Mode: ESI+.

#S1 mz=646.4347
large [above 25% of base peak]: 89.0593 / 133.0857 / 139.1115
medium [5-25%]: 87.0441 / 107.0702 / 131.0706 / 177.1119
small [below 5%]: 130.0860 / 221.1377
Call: Ion C30H64NO13+, likely [M+NH4]+ of C30H60O13; structure open. Class: Fatty Acyls. Confidence 0.93. It comes off at 812 s.
Annotated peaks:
87.0441 C4H7O2+
89.0593 C4H9O2+
107.0702 C4H11O3+
131.0706 C6H11O3+
133.0857 C6H13O3+
139.1115 C9H15O+
177.1119 C8H17O4+

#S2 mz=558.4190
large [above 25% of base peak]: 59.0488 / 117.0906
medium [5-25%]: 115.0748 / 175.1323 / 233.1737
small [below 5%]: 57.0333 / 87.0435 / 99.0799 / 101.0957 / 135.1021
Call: [M+NH4]+ of C27H56O10: PPG (9), CC(O)COC(C)COC(C)COC(C)COC(C)COC(C)COC(C)COC(C)COC(C)CO. Class: Organooxygen compounds. Confidence 0.94. It comes off at 839 s.
Candidates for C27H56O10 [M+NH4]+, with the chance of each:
PPG (9), CC(O)COC(C)COC(C)COC(C)COC(C)COC(C)COC(C)COC(C)COC(C)CO: 0.94
other: 0.06
Annotated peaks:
59.0488 C3H7O+
99.0799 C6H11O+
101.0957 C6H13O+
115.0748 C6H11O2+
117.0906 C6H13O2+
135.1021 C6H15O3+
175.1323 C9H19O3+
233.1737 C12H25O4+

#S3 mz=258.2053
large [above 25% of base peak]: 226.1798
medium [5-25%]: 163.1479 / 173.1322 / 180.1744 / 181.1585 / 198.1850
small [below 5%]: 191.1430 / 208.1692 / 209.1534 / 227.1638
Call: Ion C14H28NO3+, likely [M+H]+ of C14H27NO3; structure open. Class: Fatty Acyls. Confidence 0.98. It comes off at 848 s.
Candidates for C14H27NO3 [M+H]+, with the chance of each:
COC(=O)CCCCCCCCCCCC(N)=O (in silico): 0.09
14-amino-14-oxotetradecanoic acid, NC(=O)CCCCCCCCCCCCC(=O)O (in silico): 0.03
other: 0.88
Annotated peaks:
163.1479 C12H19+
173.1322 C13H17+
180.1744 C12H22N+
181.1585 C12H21O+
198.1850 C12H24NO+
226.1798 C13H24NO2+
227.1638 C13H23O3+

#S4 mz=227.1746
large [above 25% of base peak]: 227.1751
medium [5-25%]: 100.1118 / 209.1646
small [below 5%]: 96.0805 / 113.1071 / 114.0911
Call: The ion is C12H23N2O2+. Confidence 0.99. It comes off at 790 s.
Annotated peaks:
96.0805 C6H10N+
100.1118 C6H14N+
114.0911 C6H12NO+
209.1646 C12H21N2O+
227.1751 C12H23N2O2+ precursor

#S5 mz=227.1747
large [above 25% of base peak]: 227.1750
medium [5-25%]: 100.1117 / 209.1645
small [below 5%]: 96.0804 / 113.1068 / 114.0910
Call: Ion C12H23N2O2+, likely [M+H]+ of C12H22N2O2; structure open. Confidence 0.93. It comes off at 764 s.
Candidates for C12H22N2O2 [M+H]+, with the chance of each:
1,8-diazacyclotetradeca-7,14-diene-7,14-diol, OC1=NCCCCCC(O)=NCCCCC1: 0.41
1,8-diazacyclotetradecane-2,7-dione, O=C1CCCCC(=O)NCCCCCCN1: 0.11
6-(3,4,5,6-tetrahydro-2H-azepin-7-ylamino)hexanoic acid, O=C(O)CCCCCNC1=NCCCCC1: 0.06
other: 0.42
Annotated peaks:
96.0804 C6H10N+
100.1117 C6H14N+
114.0910 C6H12NO+
209.1645 C12H21N2O+
227.1750 C12H23N2O2+ precursor

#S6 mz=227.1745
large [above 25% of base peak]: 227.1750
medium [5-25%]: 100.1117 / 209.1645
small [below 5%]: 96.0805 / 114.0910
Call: Ion C12H23N2O2+, likely [M+H]+ of C12H22N2O2; structure open. Confidence 0.93. It comes off at 788 s.
Candidates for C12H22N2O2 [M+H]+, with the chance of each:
1,8-diazacyclotetradeca-7,14-diene-7,14-diol, OC1=NCCCCCC(O)=NCCCCC1: 0.41
1,8-diazacyclotetradecane-2,7-dione, O=C1CCCCC(=O)NCCCCCCN1: 0.11
6-(3,4,5,6-tetrahydro-2H-azepin-7-ylamino)hexanoic acid, O=C(O)CCCCCNC1=NCCCCC1: 0.06
other: 0.42
Annotated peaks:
96.0805 C6H10N+
100.1117 C6H14N+
114.0910 C6H12NO+
209.1645 C12H21N2O+
227.1750 C12H23N2O2+ precursor

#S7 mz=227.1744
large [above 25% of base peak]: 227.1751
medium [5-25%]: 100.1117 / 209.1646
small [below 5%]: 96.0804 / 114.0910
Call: Ion C12H23N2O2+, likely [M+H]+ of C12H22N2O2; structure open. Confidence 0.93. It comes off at 803 s.
Candidates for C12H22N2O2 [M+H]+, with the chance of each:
1,8-diazacyclotetradeca-7,14-diene-7,14-diol, OC1=NCCCCCC(O)=NCCCCC1: 0.41
1,8-diazacyclotetradecane-2,7-dione, O=C1CCCCC(=O)NCCCCCCN1: 0.11
6-(3,4,5,6-tetrahydro-2H-azepin-7-ylamino)hexanoic acid, O=C(O)CCCCCNC1=NCCCCC1: 0.06
other: 0.42
Annotated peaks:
96.0804 C6H10N+
100.1117 C6H14N+
114.0910 C6H12NO+
209.1646 C12H21N2O+
227.1751 C12H23N2O2+ precursor

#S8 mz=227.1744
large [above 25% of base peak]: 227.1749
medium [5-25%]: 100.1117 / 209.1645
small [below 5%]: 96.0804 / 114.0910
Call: Ion C12H23N2O2+, likely [M+H]+ of C12H22N2O2; structure open. Confidence 0.93. It comes off at 776 s.
Candidates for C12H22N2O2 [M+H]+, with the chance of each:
1,8-diazacyclotetradeca-7,14-diene-7,14-diol, OC1=NCCCCCC(O)=NCCCCC1: 0.41
1,8-diazacyclotetradecane-2,7-dione, O=C1CCCCC(=O)NCCCCCCN1: 0.11
6-(3,4,5,6-tetrahydro-2H-azepin-7-ylamino)hexanoic acid, O=C(O)CCCCCNC1=NCCCCC1: 0.06
other: 0.42
Annotated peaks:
96.0804 C6H10N+
100.1117 C6H14N+
114.0910 C6H12NO+
209.1645 C12H21N2O+
227.1749 C12H23N2O2+ precursor

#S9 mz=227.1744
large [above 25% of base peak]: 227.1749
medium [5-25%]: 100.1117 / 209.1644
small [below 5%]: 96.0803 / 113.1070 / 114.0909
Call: The ion is C12H23N2O2+. Confidence 0.99. It comes off at 815 s.
Annotated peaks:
96.0803 C6H10N+
100.1117 C6H14N+
114.0909 C6H12NO+
209.1644 C12H21N2O+
227.1749 C12H23N2O2+ precursor

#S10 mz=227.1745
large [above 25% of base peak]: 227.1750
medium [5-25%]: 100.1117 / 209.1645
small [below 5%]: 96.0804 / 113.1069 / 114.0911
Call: The ion is C12H23N2O2+. Confidence 0.99. It comes off at 851 s.
Annotated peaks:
96.0804 C6H10N+
100.1117 C6H14N+
114.0911 C6H12NO+
209.1645 C12H21N2O+
227.1750 C12H23N2O2+ precursor

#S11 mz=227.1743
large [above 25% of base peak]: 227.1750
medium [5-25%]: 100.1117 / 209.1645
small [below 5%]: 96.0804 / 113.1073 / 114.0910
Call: Ion C12H23N2O2+, likely [M+H]+ of C12H22N2O2; structure open. Confidence 0.93. It comes off at 853 s.
Candidates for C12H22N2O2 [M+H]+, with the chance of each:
1,8-diazacyclotetradeca-7,14-diene-7,14-diol, OC1=NCCCCCC(O)=NCCCCC1: 0.41
1,8-diazacyclotetradecane-2,7-dione, O=C1CCCCC(=O)NCCCCCCN1: 0.11
6-(3,4,5,6-tetrahydro-2H-azepin-7-ylamino)hexanoic acid, O=C(O)CCCCCNC1=NCCCCC1: 0.06
other: 0.42
Annotated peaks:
96.0804 C6H10N+
100.1117 C6H14N+
114.0910 C6H12NO+
209.1645 C12H21N2O+
227.1750 C12H23N2O2+ precursor

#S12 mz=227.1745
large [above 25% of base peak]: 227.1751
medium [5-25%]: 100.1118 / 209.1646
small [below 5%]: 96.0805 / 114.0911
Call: Ion C12H23N2O2+, likely [M+H]+ of C12H22N2O2; structure open. Confidence 0.93. It comes off at 840 s.
Candidates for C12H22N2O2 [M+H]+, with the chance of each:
1,8-diazacyclotetradeca-7,14-diene-7,14-diol, OC1=NCCCCCC(O)=NCCCCC1: 0.41
1,8-diazacyclotetradecane-2,7-dione, O=C1CCCCC(=O)NCCCCCCN1: 0.11
6-(3,4,5,6-tetrahydro-2H-azepin-7-ylamino)hexanoic acid, O=C(O)CCCCCNC1=NCCCCC1: 0.06
other: 0.42
Annotated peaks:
96.0805 C6H10N+
100.1118 C6H14N+
114.0911 C6H12NO+
209.1646 C12H21N2O+
227.1751 C12H23N2O2+ precursor

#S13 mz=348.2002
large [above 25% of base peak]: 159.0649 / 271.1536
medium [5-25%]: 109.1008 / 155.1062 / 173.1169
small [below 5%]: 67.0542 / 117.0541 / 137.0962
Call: The ion is C16H30NO7+. Class: Glycerolipids. Confidence 0.99. It comes off at 820 s.
Annotated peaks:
109.1008 C8H13+
155.1062 C9H15O2+
159.0649 C7H11O4+
173.1169 C9H17O3+
271.1536 C14H23O5+

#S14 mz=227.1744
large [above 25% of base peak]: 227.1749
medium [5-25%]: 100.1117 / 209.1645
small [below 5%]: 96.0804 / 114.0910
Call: Ion C12H23N2O2+, likely [M+H]+ of C12H22N2O2; structure open. Confidence 0.93. It comes off at 828 s.
Candidates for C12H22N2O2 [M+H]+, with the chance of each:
1,8-diazacyclotetradeca-7,14-diene-7,14-diol, OC1=NCCCCCC(O)=NCCCCC1: 0.41
1,8-diazacyclotetradecane-2,7-dione, O=C1CCCCC(=O)NCCCCCCN1: 0.11
6-(3,4,5,6-tetrahydro-2H-azepin-7-ylamino)hexanoic acid, O=C(O)CCCCCNC1=NCCCCC1: 0.06
other: 0.42
Annotated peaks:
96.0804 C6H10N+
100.1117 C6H14N+
114.0910 C6H12NO+
209.1645 C12H21N2O+
227.1749 C12H23N2O2+ precursor

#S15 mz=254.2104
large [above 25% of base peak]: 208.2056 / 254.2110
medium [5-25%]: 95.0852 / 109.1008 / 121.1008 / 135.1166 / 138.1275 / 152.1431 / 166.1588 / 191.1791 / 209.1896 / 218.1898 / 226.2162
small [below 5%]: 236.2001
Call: The ion is C15H28NO2+. Confidence 0.99. It comes off at 830 s.
Annotated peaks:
95.0852 C7H11+
109.1008 C8H13+
121.1008 C9H13+
135.1166 C10H15+
138.1275 C9H16N+
152.1431 C10H18N+
166.1588 C11H20N+
191.1791 C14H23+
208.2056 C14H26N+
209.1896 C14H25O+
218.1898 C15H24N+
226.2162 C14H28NO+
236.2001 C15H26NO+
254.2110 C15H28NO2+ precursor

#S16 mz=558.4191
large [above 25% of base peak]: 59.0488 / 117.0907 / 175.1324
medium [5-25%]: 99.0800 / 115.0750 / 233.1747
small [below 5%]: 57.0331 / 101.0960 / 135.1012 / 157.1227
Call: [M+NH4]+ of C27H56O10: PPG (9), CC(O)COC(C)COC(C)COC(C)COC(C)COC(C)COC(C)COC(C)COC(C)CO. Class: Organooxygen compounds. Confidence 0.95. It comes off at 837 s.
Candidates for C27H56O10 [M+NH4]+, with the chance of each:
PPG (9), CC(O)COC(C)COC(C)COC(C)COC(C)COC(C)COC(C)COC(C)COC(C)CO: 0.95
other: 0.05
Annotated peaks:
57.0331 C3H5O+
59.0488 C3H7O+
99.0800 C6H11O+
115.0750 C6H11O2+
117.0907 C6H13O2+
175.1324 C9H19O3+
233.1747 C12H25O4+

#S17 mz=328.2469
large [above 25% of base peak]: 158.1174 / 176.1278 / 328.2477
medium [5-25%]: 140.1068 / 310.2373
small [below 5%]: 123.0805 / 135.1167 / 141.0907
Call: [M+H]+ of C18H33NO4; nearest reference CC(C)CC1NC(=O)CCCCCCCC(C)OC(=O)CC1O, or a close isomer. It comes off at 837 s.
Annotated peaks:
123.0805 C8H11O+
135.1167 C10H15+
140.1068 C8H14NO+
158.1174 C8H16NO2+
176.1278 C8H18NO3+
310.2373 C18H32NO3+
328.2477 C18H34NO4+ precursor

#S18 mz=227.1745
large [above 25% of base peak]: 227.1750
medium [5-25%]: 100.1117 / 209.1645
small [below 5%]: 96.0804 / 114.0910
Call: Ion C12H23N2O2+, likely [M+H]+ of C12H22N2O2; structure open. Confidence 0.93. It comes off at 801 s.
Candidates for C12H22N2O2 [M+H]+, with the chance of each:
1,8-diazacyclotetradeca-7,14-diene-7,14-diol, OC1=NCCCCCC(O)=NCCCCC1: 0.41
1,8-diazacyclotetradecane-2,7-dione, O=C1CCCCC(=O)NCCCCCCN1: 0.11
6-(3,4,5,6-tetrahydro-2H-azepin-7-ylamino)hexanoic acid, O=C(O)CCCCCNC1=NCCCCC1: 0.06
other: 0.42
Annotated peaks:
96.0804 C6H10N+
100.1117 C6H14N+
114.0910 C6H12NO+
209.1645 C12H21N2O+
227.1750 C12H23N2O2+ precursor

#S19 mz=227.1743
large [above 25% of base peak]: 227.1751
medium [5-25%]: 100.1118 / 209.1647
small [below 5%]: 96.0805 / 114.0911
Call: Ion C12H23N2O2+, likely [M+H]+ of C12H22N2O2; structure open. Confidence 0.93. It comes off at 778 s.
Candidates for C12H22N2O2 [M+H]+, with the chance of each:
1,8-diazacyclotetradeca-7,14-diene-7,14-diol, OC1=NCCCCCC(O)=NCCCCC1: 0.41
1,8-diazacyclotetradecane-2,7-dione, O=C1CCCCC(=O)NCCCCCCN1: 0.11
6-(3,4,5,6-tetrahydro-2H-azepin-7-ylamino)hexanoic acid, O=C(O)CCCCCNC1=NCCCCC1: 0.06
other: 0.42
Annotated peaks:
96.0805 C6H10N+
100.1118 C6H14N+
114.0911 C6H12NO+
209.1647 C12H21N2O+
227.1751 C12H23N2O2+ precursor

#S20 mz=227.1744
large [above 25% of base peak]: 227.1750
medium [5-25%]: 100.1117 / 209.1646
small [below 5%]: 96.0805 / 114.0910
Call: Ion C12H23N2O2+, likely [M+H]+ of C12H22N2O2; structure open. Confidence 0.93. It comes off at 864 s.
Candidates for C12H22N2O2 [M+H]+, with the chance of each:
1,8-diazacyclotetradeca-7,14-diene-7,14-diol, OC1=NCCCCCC(O)=NCCCCC1: 0.41
1,8-diazacyclotetradecane-2,7-dione, O=C1CCCCC(=O)NCCCCCCN1: 0.11
6-(3,4,5,6-tetrahydro-2H-azepin-7-ylamino)hexanoic acid, O=C(O)CCCCCNC1=NCCCCC1: 0.06
other: 0.42
Annotated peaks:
96.0805 C6H10N+
100.1117 C6H14N+
114.0910 C6H12NO+
209.1646 C12H21N2O+
227.1750 C12H23N2O2+ precursor

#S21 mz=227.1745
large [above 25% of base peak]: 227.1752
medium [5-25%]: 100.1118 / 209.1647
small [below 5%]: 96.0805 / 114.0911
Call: Ion C12H23N2O2+, likely [M+H]+ of C12H22N2O2; structure open. Confidence 0.93. It comes off at 866 s.
Candidates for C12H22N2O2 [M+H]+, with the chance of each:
1,8-diazacyclotetradeca-7,14-diene-7,14-diol, OC1=NCCCCCC(O)=NCCCCC1: 0.41
1,8-diazacyclotetradecane-2,7-dione, O=C1CCCCC(=O)NCCCCCCN1: 0.11
6-(3,4,5,6-tetrahydro-2H-azepin-7-ylamino)hexanoic acid, O=C(O)CCCCCNC1=NCCCCC1: 0.06
other: 0.42
Annotated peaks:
96.0805 C6H10N+
100.1118 C6H14N+
114.0911 C6H12NO+
209.1647 C12H21N2O+
227.1752 C12H23N2O2+ precursor

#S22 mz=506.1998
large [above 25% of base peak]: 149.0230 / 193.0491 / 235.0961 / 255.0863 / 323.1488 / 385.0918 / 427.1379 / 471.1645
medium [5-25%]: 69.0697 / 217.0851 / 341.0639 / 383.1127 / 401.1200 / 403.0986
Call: Ion C25H32NO10+, likely [M+NH4]+ of C25H28O10; structure open. Confidence 0.96. It comes off at 855 s.
Annotated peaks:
69.0697 C5H9+
149.0230 C8H5O3+
193.0491 C10H9O4+
217.0851 C13H13O3+
235.0961 C13H15O4+
255.0863 C12H15O6+
323.1488 C17H23O6+
427.1379 C23H23O8+
471.1645 C25H27O9+

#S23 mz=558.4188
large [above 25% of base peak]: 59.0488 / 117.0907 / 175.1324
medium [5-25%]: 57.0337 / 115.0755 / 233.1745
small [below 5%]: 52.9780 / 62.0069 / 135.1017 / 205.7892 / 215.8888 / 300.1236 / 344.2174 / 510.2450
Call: [M+NH4]+ of C27H56O10: PPG (9), CC(O)COC(C)COC(C)COC(C)COC(C)COC(C)COC(C)COC(C)COC(C)CO. Class: Organooxygen compounds. Confidence 0.94. It comes off at 825 s.
Candidates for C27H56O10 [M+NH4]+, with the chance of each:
PPG (9), CC(O)COC(C)COC(C)COC(C)COC(C)COC(C)COC(C)COC(C)COC(C)CO: 0.94
other: 0.06
Annotated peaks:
57.0337 C3H5O+
59.0488 C3H7O+
115.0755 C6H11O2+
117.0907 C6H13O2+
135.1017 C6H15O3+
175.1324 C9H19O3+
233.1745 C12H25O4+

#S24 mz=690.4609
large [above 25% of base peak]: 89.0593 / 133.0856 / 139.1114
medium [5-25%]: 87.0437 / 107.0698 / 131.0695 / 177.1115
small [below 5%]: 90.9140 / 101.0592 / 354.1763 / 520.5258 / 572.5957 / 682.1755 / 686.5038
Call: Ion C32H68NO14+, likely [M+NH4]+ of C32H64O14; structure open. Class: Fatty Acyls. Confidence 0.94. It comes off at 821 s.
Annotated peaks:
87.0437 C4H7O2+
89.0593 C4H9O2+
107.0698 C4H11O3+
131.0695 C6H11O3+
133.0856 C6H13O3+
139.1114 C9H15O+
177.1115 C8H17O4+

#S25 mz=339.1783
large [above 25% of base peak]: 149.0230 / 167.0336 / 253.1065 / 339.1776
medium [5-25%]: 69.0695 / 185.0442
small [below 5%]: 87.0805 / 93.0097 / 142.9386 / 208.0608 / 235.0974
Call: Ion C18H27O6+, likely [M+H]+ of C18H26O6; structure open. Class: Benzene and substituted derivatives. Confidence 0.99. It comes off at 799 s.
Candidates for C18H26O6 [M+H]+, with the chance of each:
bis(3-hydroxy-2,2-dimethylpropyl) benzene-1,4-dicarboxylate, CC(C)(CO)COC(=O)c1ccc(C(=O)OCC(C)(C)CO)cc1: 0.29
bis(5-hydroxypentyl) benzene-1,4-dicarboxylate, O=C(OCCCCCO)c1ccc(C(=O)OCCCCCO)cc1: 0.19
other: 0.52
Annotated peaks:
69.0695 C5H9+
87.0805 C5H11O+
149.0230 C8H5O3+
167.0336 C8H7O4+
185.0442 C8H9O5+
253.1065 C13H17O5+
339.1776 C18H27O6+ precursor

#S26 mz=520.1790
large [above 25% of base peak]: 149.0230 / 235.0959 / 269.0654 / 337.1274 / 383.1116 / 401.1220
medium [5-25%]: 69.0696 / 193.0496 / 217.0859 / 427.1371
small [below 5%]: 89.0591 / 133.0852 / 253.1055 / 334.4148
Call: Ion C25H30NO11+, likely [M+NH4]+ of C25H26O11; structure open. Confidence 0.99. It comes off at 864 s.
Annotated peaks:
69.0696 C5H9+
149.0230 C8H5O3+
193.0496 C10H9O4+
217.0859 C13H13O3+
235.0959 C13H15O4+
269.0654 C12H13O7+
337.1274 C17H21O7+
383.1116 C21H19O7+
401.1220 C21H21O8+
427.1371 C23H23O8+

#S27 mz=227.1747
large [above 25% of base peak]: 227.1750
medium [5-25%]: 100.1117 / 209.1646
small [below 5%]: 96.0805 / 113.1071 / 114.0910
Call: The ion is C12H23N2O2+. Confidence 0.99. It comes off at 766 s.
Annotated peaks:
96.0805 C6H10N+
100.1117 C6H14N+
114.0910 C6H12NO+
209.1646 C12H21N2O+
227.1750 C12H23N2O2+ precursor

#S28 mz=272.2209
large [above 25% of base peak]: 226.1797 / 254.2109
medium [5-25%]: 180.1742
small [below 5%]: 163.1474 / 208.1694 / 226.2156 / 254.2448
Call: Ion C15H30NO3+, likely [M+H]+ of C15H29NO3; structure open. Class: Fatty Acyls. Confidence 0.94. It comes off at 775 s.
Candidates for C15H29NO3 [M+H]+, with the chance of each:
CN(C)C(=O)CCCCCCCCCCCC(=O)O (in silico): 0.16
CCNC(=O)CCCCCCCCCCCC(=O)O (in silico): 0.06
other: 0.78
Annotated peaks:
180.1742 C12H22N+
226.1797 C13H24NO2+
254.2109 C15H28NO2+

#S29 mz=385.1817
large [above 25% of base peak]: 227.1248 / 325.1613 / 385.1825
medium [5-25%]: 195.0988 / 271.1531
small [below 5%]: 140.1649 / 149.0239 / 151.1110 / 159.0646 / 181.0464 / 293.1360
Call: Ion C17H30NaO8+, likely [M+Na]+ of C17H30O8; structure open. Confidence 0.99. It comes off at 870 s.
Annotated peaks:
159.0646 C7H11O4+
195.0988 C9H16NaO3+
227.1248 C10H20NaO4+
271.1531 C14H23O5+
325.1613 C15H26NaO6+
385.1825 C17H30NaO8+ precursor

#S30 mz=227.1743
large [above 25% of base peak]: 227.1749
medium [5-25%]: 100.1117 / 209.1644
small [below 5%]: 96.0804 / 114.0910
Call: Ion C12H23N2O2+, likely [M+H]+ of C12H22N2O2; structure open. Confidence 0.93. It comes off at 826 s.
Candidates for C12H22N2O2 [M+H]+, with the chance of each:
1,8-diazacyclotetradeca-7,14-diene-7,14-diol, OC1=NCCCCCC(O)=NCCCCC1: 0.41
1,8-diazacyclotetradecane-2,7-dione, O=C1CCCCC(=O)NCCCCCCN1: 0.11
6-(3,4,5,6-tetrahydro-2H-azepin-7-ylamino)hexanoic acid, O=C(O)CCCCCNC1=NCCCCC1: 0.06
other: 0.42
Annotated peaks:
96.0804 C6H10N+
100.1117 C6H14N+
114.0910 C6H12NO+
209.1644 C12H21N2O+
227.1749 C12H23N2O2+ precursor

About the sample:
Mass spectrometer: LTQ Orbitrap Elite
Run type: blank
Project: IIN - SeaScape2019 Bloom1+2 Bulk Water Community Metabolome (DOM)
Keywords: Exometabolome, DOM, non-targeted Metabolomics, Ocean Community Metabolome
